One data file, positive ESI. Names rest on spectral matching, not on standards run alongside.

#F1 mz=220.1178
57.0703: 3 [C4H9+], 59.0496: 3 [C3H7O+],
60.0448: 15, 67.0545: 2 [C5H7+],
69.0701: 4 [C5H9+], 72.0446: 8 [C3H6NO+],
72.0810: 10, 73.0286: 2 [C3H5O2+],
74.0602: 9, 85.0648: 7 [C5H9O+],
86.0964: 19 [C5H12N+], 90.0549: 100 [C3H8NO2+],
91.0581: 4, 95.0491: 4 [C6H7O+],
98.0236: 9 [C4H4NO2+], 103.0753: 8 [C5H11O2+],
116.0342: 16 [C4H6NO3+], 124.0758: 12 [C7H10NO+ (loss of C2H8O4)],
126.0550: 2, 132.1020: 13,
138.0551: 4, 142.0863: 6 [C7H12NO2+ (loss of C2H6O3)],
160.0967: 2 [C7H14NO3+ (loss of C2H4O2)], 166.0861: 2 [C9H12NO2+ (loss of 3 H2O)],
173.1285: 11, 174.1125: 3 [C8H16NO3+ (loss of CH2O2)],
174.1317: 2, 175.0867: 4,
184.0969: 23 [C9H14NO3+ (loss of 2 H2O)], 185.1004: 3,
202.1076: 32 [C9H16NO4+ (loss of H2O)], 203.1115: 4,
220.1178: 31 [C9H18NO5+ precursor]
ID: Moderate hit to pantothenic acid, CC(C)(CO)C(O)C(=O)NCCC(=O)O; C9H17NO5 as [M+H]+. The formula is firmer than the structure. Class: Organic oxygen compounds > Organooxygen compounds. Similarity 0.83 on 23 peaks. RT 0.6 min.

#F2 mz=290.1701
60.0448: 3, 70.0653: 4,
72.0810: 7 [C4H10N+], 74.0602: 16 [C3H8NO+],
75.0554: 6 [C2H7N2O+], 84.0444: 2,
84.0808: 3, 86.0600: 7 [C4H8NO+],
86.0964: 85 [C5H12N+], 87.0553: 3,
87.0996: 5, 100.0756: 3,
102.0549: 5 [C4H8NO2+], 113.0709: 7 [C5H9N2O+],
120.0658: 22 [C4H10NO3+], 120.0807: 32 [C8H10N+],
130.0499: 2, 131.0816: 14 [C5H11N2O2+],
132.1020: 10 [C6H14NO2+], 143.1179: 100 [C7H15N2O+],
144.1216: 8, 145.0971: 6 [C6H13N2O2+],
159.0276: 11, 159.0763: 15 [C6H11N2O3+],
166.0862: 24 [C9H12NO2+], 171.1127: 19 [C8H15N2O2+],
173.0923: 5 [C7H13N2O3+], 173.1284: 24 [C8H17N2O2+],
174.0386: 5 [C6H8NO5+], 174.1321: 2,
175.0015: 3, 187.0715: 3,
187.1441: 7 [C9H19N2O2+], 201.1234: 6 [C9H17N2O3+ (loss of C3H7NO2)],
215.1389: 6 [C10H19N2O3+ (loss of C2H5NO2)], 272.1597: 14 [C12H22N3O4+ (loss of H2O)]
ID: Ion C12H24N3O5+, likely [M+H]+ of C12H23N3O5; structure open. RT 0.6 min.
Candidates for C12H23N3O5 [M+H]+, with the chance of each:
- 0.08 Leu-Ser-Ala, CC(C)CC(N)C(=O)NC(CO)C(=O)NC(C)C(=O)O
- 0.07 Ser-Leu-Ala, CC(C)CC(NC(=O)C(N)CO)C(=O)NC(C)C(=O)O
- 0.06 Gly-Leu-Thr, CC(C)CC(NC(=O)CN)C(=O)NC(C(=O)O)C(C)O
- 0.79 other

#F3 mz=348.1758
70.0654: 16 [C4H8N+], 72.0810: 37 [C4H10N+],
74.0602: 23 [C3H8NO+], 84.0444: 11 [C4H6NO+],
84.0808: 9 [C5H10N+], 86.0964: 100 [C5H12N+],
87.0996: 7, 101.0709: 8 [C4H9N2O+],
102.0549: 14 [C4H8NO2+], 104.0528: 12,
118.0863: 13 [C5H12NO2+], 120.0656: 14 [C4H10NO3+],
140.0707: 14 [C7H10NO2+], 141.1023: 7 [C7H13N2O+],
150.0913: 55 [C9H12NO+], 152.1069: 14 [C9H14NO+],
168.0654: 9 [C8H10NO3+], 168.1019: 12 [C9H14NO2+],
173.1285: 29 [C8H17N2O2+], 183.1128: 15 [C9H15N2O2+],
186.1124: 37 [C9H16NO3+], 187.1441: 15 [C9H19N2O2+],
196.0970: 8 [C10H14NO3+], 201.1236: 79 [C9H17N2O3+],
202.1268: 8, 203.1030: 27 [C8H15N2O4+],
215.1390: 10 [C10H19N2O3+], 217.0819: 7 [C8H13N2O5+],
219.1337: 10 [C9H19N2O4+], 229.1178: 20 [C10H17N2O4+],
230.0787: 13, 231.0972: 19 [C9H15N2O5+],
249.1593: 10, 295.1642: 88,
296.1678: 11, 313.1740: 9
ID: Ion C14H26N3O7+, likely [M+H]+ of C14H25N3O7; structure open. Class: Polypeptides. RT 0.6 min.

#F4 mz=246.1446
56.0499: 6 [C3H6N+], 69.0701: 5 [C5H9+],
70.0654: 13 [C4H8N+], 72.0810: 29 [C4H10N+],
84.0444: 8 [C4H6NO+], 84.0808: 5 [C5H10N+],
86.0964: 100 [C5H12N+], 87.0553: 10 [C3H7N2O+],
87.0997: 5, 88.0392: 13 [C3H6NO2+],
98.0236: 2, 104.0528: 16,
110.0237: 3, 115.0502: 5 [C4H7N2O2+],
116.0706: 22 [C5H10NO2+], 118.0863: 14 [C5H12NO2+],
120.0808: 2, 129.1023: 3,
130.0500: 4 [C5H8NO3+], 132.1020: 32 [C6H14NO2+],
141.1023: 11 [C7H13N2O+], 143.1180: 41 [C7H15N2O+],
144.1217: 3, 148.0605: 5 [C5H10NO4+ (loss of C5H10N2)],
156.1017: 3, 166.0862: 12 [C9H12NO2+ (loss of CH8N2O2)],
171.1127: 6 [C8H15N2O2+ (loss of C2H5NO2)], 183.1128: 5 [C9H15N2O2+ (loss of CH5NO2)],
184.0969: 5 [C9H14NO3+ (loss of CH6N2O)], 187.1078: 7 [C8H15N2O3+ (loss of C2H5NO)],
189.1234: 4, 200.1252: 2,
201.1234: 19 [C9H17N2O3+ (loss of CH3NO)], 212.0917: 11,
229.1178: 5 [C10H17N2O4+ (loss of NH3)], 230.1017: 3
ID: Ion C10H20N3O4+, likely [M+H]+ of C10H19N3O4; structure open. Class: Carboxylic acids and derivatives. RT 0.6 min.

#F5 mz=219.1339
56.0499: 2, 59.0496: 3,
60.0448: 33 [C2H6NO+], 69.0701: 4 [C5H9+],
72.0446: 7 [C3H6NO+], 72.0810: 18 [C4H10N+],
74.0602: 17 [C3H8NO+], 85.0648: 7 [C5H9O+],
86.0964: 37 [C5H12N+], 87.0552: 3,
87.0804: 2, 87.0997: 2,
90.0549: 100 [C3H8NO2+], 91.0582: 2,
95.0490: 3, 98.0236: 8 [C4H4NO2+],
103.0753: 8 [C5H11O2+], 116.0342: 14 [C4H6NO3+],
118.0863: 3, 120.0656: 2,
124.0757: 11 [C7H10NO+ (loss of C2H9NO3)], 128.1070: 2,
132.1020: 30 [C6H14NO2+ (loss of C3H5NO2)], 133.1056: 2,
142.0863: 6 [C7H12NO2+ (loss of C2H7NO2)], 166.0858: 2,
173.1284: 27 [C8H17N2O2+ (loss of CH2O2)], 174.1127: 3,
174.1317: 2, 175.0866: 4,
184.0969: 22 [C9H14NO3+ (loss of H2O + NH3)], 201.1235: 4,
202.1075: 32 [C9H16NO4+ (loss of NH3)], 203.1114: 2,
219.1338: 8 [C9H19N2O4+ precursor]
ID: Composition C9H19N2O4+; not identified further. Class: Carboxylic acids and derivatives. RT 0.6 min.

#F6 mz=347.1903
60.0448: 10 [C2H6NO+], 70.0654: 11 [C4H8N+],
72.0810: 24 [C4H10N+], 74.0602: 13 [C3H8NO+],
84.0444: 9 [C4H6NO+], 84.0809: 5 [C5H10N+],
86.0965: 100 [C5H12N+], 87.0553: 5 [C3H7N2O+],
87.0997: 6, 102.0549: 8 [C4H8NO2+],
116.0706: 7 [C5H10NO2+], 120.0656: 7 [C4H10NO3+],
126.0550: 8 [C6H8NO2+], 132.1021: 22 [C6H14NO2+],
150.0913: 22 [C9H12NO+], 152.1070: 6 [C9H14NO+],
168.1019: 5 [C9H14NO2+], 171.0764: 10 [C7H11N2O3+],
173.1285: 17 [C8H17N2O2+], 183.1130: 8 [C9H15N2O2+],
185.1650: 12 [C10H21N2O+], 186.1125: 25 [C9H16NO3+],
187.1442: 5 [C9H19N2O2+], 189.0871: 11 [C7H13N2O4+],
200.1397: 10 [C9H18N3O2+], 201.1236: 36 [C9H17N2O3+],
203.1027: 6 [C8H15N2O4+], 215.1389: 7 [C10H19N2O3+],
216.0979: 7 [C8H14N3O4+], 217.0821: 10 [C8H13N2O5+],
219.1338: 7 [C9H19N2O4+], 229.1182: 8 [C10H17N2O4+],
231.0973: 5 [C9H15N2O5+], 293.1487: 16,
295.1642: 22, 311.1591: 10
ID: Ion C14H27N4O6+, likely [M+H]+ of C14H26N4O6; structure open. RT 0.7 min.
Candidates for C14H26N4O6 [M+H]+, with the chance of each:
- 0.10 Ser-Gln-Ile, CCC(C)C(NC(=O)C(CCC(N)=O)NC(=O)C(N)CO)C(=O)O
- 0.07 Ser-Gln-Leu, CC(C)CC(NC(=O)C(CCC(N)=O)NC(=O)C(N)CO)C(=O)O
- 0.83 other

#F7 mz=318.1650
70.0654: 7 [C4H8N+], 72.0810: 8 [C4H10N+],
75.0555: 7 [C2H7N2O+], 84.0444: 15 [C4H6NO+],
86.0964: 100 [C5H12N+], 87.0996: 6,
96.0442: 7 [C5H6NO+], 102.0549: 24 [C4H8NO2+],
110.0714: 3, 116.0706: 6 [C5H10NO2+],
124.0394: 14 [C6H6NO2+], 130.0500: 8 [C5H8NO3+],
132.1020: 33 [C6H14NO2+], 141.0660: 49 [C6H9N2O2+],
141.1022: 3, 142.0698: 4,
143.0816: 3, 143.1179: 36 [C7H15N2O+],
144.1218: 3, 148.0605: 18 [C5H10NO4+],
159.0764: 56 [C6H11N2O3+], 160.0802: 4,
161.0920: 4, 169.0608: 4 [C7H9N2O3+],
171.1127: 7 [C8H15N2O2+], 173.1284: 20 [C8H17N2O2+],
183.1128: 4 [C9H15N2O2+], 186.0878: 4 [C7H12N3O3+],
187.0714: 36 [C7H11N2O4+], 188.0751: 3,
189.0875: 4 [C7H13N2O4+], 189.1233: 3,
197.1287: 7 [C10H17N2O2+], 201.1235: 24 [C9H17N2O3+],
229.1181: 7 [C10H17N2O4+ (loss of C3H7NO2)], 243.1335: 6 [C11H19N2O4+ (loss of C2H5NO2)]
ID: Ion C13H24N3O6+, likely [M+H]+ of C13H23N3O6; structure open. RT 0.7 min.

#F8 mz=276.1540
60.0448: 30 [C2H6NO+], 60.0812: 13 [C3H10N+],
69.0450: 6 [C3H5N2+], 70.0654: 7 [C4H8N+],
72.0810: 14 [C4H10N+], 73.0286: 18 [C3H5O2+],
74.0603: 5 [C3H8NO+], 84.0445: 11 [C4H6NO+],
84.0808: 12 [C5H10N+], 86.0965: 100 [C5H12N+],
87.0997: 7, 99.0552: 9 [C4H7N2O+],
102.0549: 5 [C4H8NO2+], 110.0714: 6 [C5H8N3+],
113.0233: 8 [C5H5O3+], 117.0659: 32 [C4H9N2O2+],
120.0807: 6 [C8H10N+], 129.0184: 6 [C5H5O4+],
129.1023: 8 [C6H13N2O+], 130.0501: 7 [C5H8NO3+],
130.0864: 7 [C6H12NO2+], 131.0816: 5 [C5H11N2O2+],
132.1021: 61 [C6H14NO2+], 143.1180: 26 [C7H15N2O+],
145.0609: 33 [C5H9N2O3+], 155.0340: 17,
157.0496: 5 [C7H9O4+], 159.0765: 7 [C6H11N2O3+],
171.1125: 5 [C8H15N2O2+], 173.0446: 27 [C7H9O5+],
173.1285: 5 [C8H17N2O2+], 189.1234: 23 [C8H17N2O3+ (loss of C3H5NO2)],
201.0396: 13, 219.0498: 16,
230.1368: 5, 258.1422: 5
ID: Ion C11H22N3O5+, likely [M+H]+ of C11H21N3O5; structure open. Class: Carboxylic acids and derivatives. RT 0.7 min.
Candidates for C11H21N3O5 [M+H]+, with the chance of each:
- 0.20 Ser-Gly-Leu, CC(C)CC(NC(=O)CNC(=O)C(N)CO)C(=O)O
- 0.09 Ser-Gly-Ile, CCC(C)C(NC(=O)CNC(=O)C(N)CO)C(=O)O
- 0.71 other

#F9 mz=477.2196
56.0499: 11 [C3H6N+], 70.0654: 28 [C4H8N+],
72.0810: 33 [C4H10N+], 74.0602: 38 [C3H8NO+],
84.0444: 40 [C4H6NO+], 86.0965: 94 [C5H12N+],
90.0549: 11 [C3H8NO2+], 101.0711: 20 [C4H9N2O+],
102.0550: 57 [C4H8NO2+], 104.0529: 10,
116.0707: 10 [C5H10NO2+], 118.0863: 32 [C5H12NO2+],
132.1022: 13 [C6H14NO2+], 140.0708: 29 [C7H10NO2+],
143.1180: 15 [C7H15N2O+], 147.1130: 11 [C6H15N2O2+],
159.0765: 26 [C6H11N2O3+], 167.0815: 51 [C8H11N2O2+],
168.0655: 20 [C8H10NO3+], 171.1126: 10 [C8H15N2O2+],
183.1130: 50 [C9H15N2O2+], 184.1115: 10 [C13H14N+],
185.0926: 19 [C8H13N2O3+], 201.0872: 33 [C8H13N2O4+],
201.1236: 17 [C9H17N2O3+], 203.1030: 88 [C8H15N2O4+],
213.0875: 11 [C9H13N2O4+], 214.1012: 18,
215.1389: 20 [C10H19N2O3+], 217.0821: 13 [C8H13N2O5+],
229.1182: 100 [C10H17N2O4+], 230.1211: 13,
231.0973: 71 [C9H15N2O5+], 242.0964: 14 [C18H12N+],
247.1292: 21 [C10H19N2O5+], 360.1397: 13 [C14H22N3O8+]
ID: Ion C19H33N4O10+, likely [M+H]+ of C19H32N4O10; structure open. Class: Polypeptides. RT 0.7 min.
Candidates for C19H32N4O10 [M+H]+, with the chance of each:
- 0.14 CC(C)C(NC(=O)C(CCC(=O)O)NC(=O)C(CCC(=O)O)NC(=O)C(N)C(C)O)C(=O)O (in silico)
- 0.86 other

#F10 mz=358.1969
70.0654: 69 [C4H8N+], 71.0687: 4,
72.0810: 32 [C4H10N+], 74.0603: 3,
84.0444: 6 [C4H6NO+], 84.0808: 8 [C5H10N+],
86.0965: 100 [C5H12N+], 87.0553: 4 [C3H7N2O+],
87.0995: 3, 102.0550: 4 [C4H8NO2+],
110.0713: 11 [C5H8N3+], 116.0707: 17 [C5H10NO2+],
129.1023: 10 [C6H13N2O+], 130.0499: 4 [C5H8NO3+],
130.0865: 3, 132.1020: 5 [C6H14NO2+],
133.0608: 4 [C4H9N2O3+], 147.0765: 6 [C5H11N2O3+],
147.1130: 5 [C6H15N2O2+], 148.0605: 11 [C5H10NO4+],
183.1493: 19 [C10H19N2O+], 184.1522: 3,
185.1650: 39 [C10H21N2O+], 199.1805: 9 [C11H23N2O+],
211.1441: 10 [C11H19N2O2+], 213.1598: 16 [C11H21N2O2+],
215.1389: 18 [C10H19N2O3+], 227.1025: 3,
227.1758: 3, 243.1327: 4 [C11H19N2O4+],
244.1287: 4, 245.1127: 21 [C10H17N2O5+],
246.1163: 3, 247.1283: 3,
261.1440: 6 [C11H21N2O5+ (loss of C5H7NO)], 358.1983: 6 [C16H28N3O6+ precursor]
ID: Ion C16H28N3O6+, likely [M+H]+ of C16H27N3O6; structure open. RT 0.7 min.

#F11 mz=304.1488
60.0448: 5 [C2H6NO+], 70.0654: 9 [C4H8N+],
72.0810: 20 [C4H10N+], 74.0602: 8 [C3H8NO+],
84.0444: 5 [C4H6NO+], 86.0964: 100 [C5H12N+],
87.0553: 7 [C3H7N2O+], 87.0997: 6,
88.0392: 8 [C3H6NO2+], 101.0709: 10 [C4H9N2O+],
102.0549: 4 [C4H8NO2+], 116.0706: 7 [C5H10NO2+],
118.0863: 4 [C5H12NO2+], 127.0503: 43 [C5H7N2O2+],
127.0865: 4 [C6H11N2O+], 132.1020: 42 [C6H14NO2+],
143.1179: 17 [C7H15N2O+], 145.0608: 13 [C5H9N2O3+],
147.0763: 4, 155.0452: 4 [C6H7N2O3+],
157.1335: 7 [C8H17N2O+], 159.0765: 4 [C6H11N2O3+],
159.0915: 8 [C10H11N2+], 159.1127: 43 [C7H15N2O2+],
172.0717: 6 [C6H10N3O3+], 173.0558: 14 [C6H9N2O4+],
173.0916: 4, 183.1131: 4 [C9H15N2O2+],
187.1079: 13 [C8H15N2O3+], 187.1441: 11 [C9H19N2O2+],
189.1237: 6 [C8H17N2O3+], 191.1027: 5 [C7H15N2O4+],
201.1236: 5 [C9H17N2O3+], 215.1390: 6 [C10H19N2O3+ (loss of C2H3NO3)],
223.1077: 5 [C11H15N2O3+ (loss of CH7NO3)], 240.1340: 7 [C11H18N3O3+ (loss of CH2O2 + H2O)]
ID: Ion C12H22N3O6+, likely [M+H]+ of C12H21N3O6; structure open. RT 0.8 min.
Candidates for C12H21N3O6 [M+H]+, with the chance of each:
- 0.09 Gly-Asp-Ile, CCC(C)C(NC(=O)C(CC(=O)O)NC(=O)CN)C(=O)O
- 0.06 Gly-Asp-Leu, CC(C)CC(NC(=O)C(CC(=O)O)NC(=O)CN)C(=O)O
- 0.03 Asp-Gly-Leu, CC(C)CC(NC(=O)CNC(=O)C(N)CC(=O)O)C(=O)O
- 0.82 other

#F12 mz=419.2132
60.0447: 4 [C2H6NO+], 70.0653: 11 [C4H8N+],
72.0810: 20 [C4H10N+], 74.0602: 10 [C3H8NO+],
84.0445: 5 [C4H6NO+], 86.0964: 100 [C5H12N+],
87.0552: 5 [C3H7N2O+], 87.1006: 5,
101.0710: 5 [C4H9N2O+], 102.0560: 7 [C4H8NO2+],
110.0714: 8 [C5H8N3+], 120.0656: 4 [C4H10NO3+],
127.0502: 4 [C5H7N2O2+], 132.1020: 7 [C6H14NO2+],
141.0676: 5, 143.1180: 6 [C7H15N2O+],
147.1128: 4 [C6H15N2O2+], 159.0764: 10 [C6H11N2O3+],
171.0766: 4, 173.0562: 3,
173.0922: 8 [C7H13N2O3+], 173.1285: 12 [C8H17N2O2+],
187.0715: 9 [C7H11N2O4+], 187.1076: 4,
187.1442: 8 [C9H19N2O2+], 189.0872: 6 [C7H13N2O4+],
201.0904: 7 [C13H13O2+], 201.1234: 14 [C9H17N2O3+],
203.1062: 4, 203.1393: 7 [C9H19N2O3+],
215.1389: 7 [C10H19N2O3+], 217.0819: 8 [C8H13N2O5+],
219.1339: 10 [C9H19N2O4+], 229.1181: 4,
231.0969: 4, 233.1492: 6 [C10H21N2O4+]
ID: Ion C17H31N4O8+, likely [M+H]+ of C17H30N4O8; structure open. RT 0.8 min.

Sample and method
Species: Mus musculus
Instrument: Q-Exactive
Preparation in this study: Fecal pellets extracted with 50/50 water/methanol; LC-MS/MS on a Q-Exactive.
Genotype: LDLR knockout
Latitude and longitude as deposited: 32.84 N, 117.26 W
Treatment: room air control
Cage: 4
Medium: high-fat diet
Dose: 8 weeks
Material: feces
Time: collection 5
Extract: 50/50 water/methanol
Setting: On counter
Data set: Mouse Fecal Metabolites
Repository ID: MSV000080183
